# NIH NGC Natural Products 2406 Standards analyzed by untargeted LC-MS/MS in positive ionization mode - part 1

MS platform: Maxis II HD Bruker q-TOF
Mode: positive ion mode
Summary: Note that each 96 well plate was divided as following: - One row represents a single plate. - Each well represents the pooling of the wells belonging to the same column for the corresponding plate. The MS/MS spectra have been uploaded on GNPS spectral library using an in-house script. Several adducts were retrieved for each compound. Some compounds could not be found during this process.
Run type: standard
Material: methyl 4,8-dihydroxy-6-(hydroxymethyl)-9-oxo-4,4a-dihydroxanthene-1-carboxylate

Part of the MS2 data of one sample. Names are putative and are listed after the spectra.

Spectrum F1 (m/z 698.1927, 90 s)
>40%: 179.0336 [C9H7O4+]
10-40%: 180.0370; 341.0863 [C15H17O9+]
<10%: 342.0875
Spectrum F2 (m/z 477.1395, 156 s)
>40%: 315.0864 [C17H15O6+]
10-40%: 210.0685; 282.0538; 300.0636
<10%: 198.0641; 254.0624; 283.0546; 285.0373 [C15H9O6+]; 299.0524; 301.0637; 316.0936
Spectrum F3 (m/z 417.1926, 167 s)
>40%: 193.0498 [C10H9O4+]; 417.1919 [C23H29O7+ (precursor)]
10-40%: 163.0389 [C9H7O3+]; 194.0513; 223.0594 [C11H11O5+]; 263.0909 [C14H15O5+]
<10%: 73.0641 [C4H9O+]; 131.0494 [C9H7O+]; 179.0354 [C9H7O4+]; 181.0481; 207.0296 [C10H7O5+]; 207.0644; 209.0435 [C10H9O5+]; 210.0499; 235.0895; 281.1030 [C14H17O6+]; 297.1098 [C18H17O4+]; 313.1101 [C18H17O5+]
Spectrum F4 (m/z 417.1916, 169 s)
>40%: 193.0505 [C10H9O4+]; 417.1909 [C23H29O7+ (precursor)]
10-40%: 131.0509 [C9H7O+]; 163.0402 [C9H7O3+]; 194.0543; 223.0625 [C11H11O5+]; 263.0916 [C14H15O5+]
<10%: 91.0527; 179.0333 [C9H7O4+]; 181.0502 [C9H9O4+]; 197.0416; 209.0432 [C10H9O5+]; 235.0985 [C13H15O4+]; 245.0813 [C14H13O4+]; 281.1026 [C14H17O6+]; 297.1126 [C18H17O4+]; 385.1648
Spectrum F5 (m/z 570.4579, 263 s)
>40%: 133.0865 [C6H13O3+]; 371.2270 [C16H35O9+]
10-40%: 89.0592 [C4H9O2+]; 177.1120 [C8H17O4+]; 221.1385 [C10H21O5+]; 372.2335; 570.4615 [C29H64NO9+ (precursor)]
<10%: 85.1015 [C6H13+]; 107.0727; 327.1941; 369.6648

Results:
F1 (698.1927): Composition C30H36NO18+; not identified further. Estimated probability 0.98.
F2 (477.1395): linaroside, COc1ccc(-c2cc(=O)c3c(O)c(OC)c(OC4OC(CO)C(O)C(O)C4O)cc3o2)cc1 or a close isomer (C23H24O11, [M+H]+). Estimated probability 0.95.
F3 (417.1926): Composition C23H29O7+; not identified further. Estimated probability 0.96.
F4 (417.1916): Composition C23H29O7+; not identified further. Estimated probability 0.96.
F5 (570.4579): C29H64NO9+; most likely C29H60O9 as [M+NH4]+. No structure assigned.
Ranked candidates for C29H60O9 [M+NH4]+: CCCCCCCCCCCC(C)OCCOCCOCCOCCOCCOCCOCCOCCO, p=0.23 | CCCCCCCCCCCCCOCCOCCOCCOCCOCCOCCOCCOCCO, p=0.06 | CCCCCCC(CCCCCC)OCCOCCOCCOCCOCCOCCOCCOCCO (in silico), p=0.03 | other, p=0.68
